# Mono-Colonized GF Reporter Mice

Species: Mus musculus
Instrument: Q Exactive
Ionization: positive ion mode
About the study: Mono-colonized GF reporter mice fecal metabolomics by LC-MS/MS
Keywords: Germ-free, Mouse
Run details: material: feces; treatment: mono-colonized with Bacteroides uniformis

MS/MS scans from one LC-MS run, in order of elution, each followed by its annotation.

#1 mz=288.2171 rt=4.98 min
55.0548 28 [C4H7+]
57.0704 6 [C4H9+]
59.0496 23 [C3H7O+]
67.0546 6 [C5H7+]
69.0338 6 [C4H5O+]
69.0702 10 [C5H9+]
81.0701 27 [C6H9+]
83.0857 100 [C6H11+]
84.0891 8
85.0649 7 [C5H9O+]
90.9767 41
95.0856 14 [C7H11+]
97.0650 8 [C6H9O+]
99.0805 7 [C6H11O+]
101.0598 19 [C5H9O2+]
107.0857 7 [C8H11+]
109.1013 9 [C8H13+]
111.0807 6 [C7H11O+]
113.0599 41 [C6H9O2+]
114.0634 5
121.1015 6
123.0807 8
123.1170 57 [C9H15+]
124.1206 7
127.0758 8 [C7H11O2+]
151.1119 5 [C10H15O+]
169.0863 6
220.9350 15
Call: Likely formula C15H26O4 ([M+NH4]+, ion C15H30NO4+). Estimated probability 0.94.

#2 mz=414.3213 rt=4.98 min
57.0341 21 [C3H5O+]
69.0702 47 [C5H9+]
81.0702 31 [C6H9+]
83.0858 31 [C6H11+]
85.0651 23 [C5H9O+]
93.0700 30 [C7H9+]
95.0856 72 [C7H11+]
97.0649 90 [C6H9O+]
99.0441 61 [C5H7O2+]
99.0806 45 [C6H11O+]
101.0600 36 [C5H9O2+]
107.0856 41 [C8H11+]
109.0651 43 [C7H9O+]
109.1014 100 [C8H13+]
111.0443 45 [C6H7O2+]
111.0807 43 [C7H11O+]
113.0599 54 [C6H9O2+]
115.0756 29 [C6H11O2+]
119.0859 100 [C9H11+]
121.1015 66
123.0807 99
123.1171 83 [C9H15+]
125.0963 33 [C8H13O+]
127.0758 30 [C7H11O2+]
127.1123 23 [C8H15O+]
135.1174 26 [C10H15+]
137.0966 42
149.1328 39 [C11H17+]
Call: Composition C23H44NO5+; not identified further. Estimated probability 0.99.

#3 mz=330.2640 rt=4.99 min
55.0548 21 [C4H7+]
69.0703 54 [C5H9+]
81.0701 30 [C6H9+]
83.0857 47 [C6H11+]
85.0650 19 [C5H9O+]
95.0856 62 [C7H11+]
97.0649 43 [C6H9O+]
97.1013 21 [C7H13+]
99.0442 19 [C5H7O2+]
107.0856 31 [C8H11+]
109.1014 100 [C8H13+]
111.0806 22 [C7H11O+]
111.1170 18 [C8H15+]
113.0599 19 [C6H9O2+]
115.0756 43 [C6H11O2+]
121.1015 44
123.0807 47
123.1171 65 [C9H15+]
125.0965 32 [C8H13O+]
135.1172 30 [C10H15+]
137.1328 17 [C10H17+]
149.0601 32 [C9H9O2+]
149.1328 24 [C11H17+]
151.1483 17 [C11H19+]
231.2107 17 [C17H27+ (loss of CH9NO4)]
277.2165 42 [C18H29O2+ (loss of 2 H2O + NH3)]
295.2270 80 [C18H31O3+ (loss of H2O + NH3)]
296.2305 22
Call: Composition C18H36NO4+; not identified further. Estimated probability 1.00.
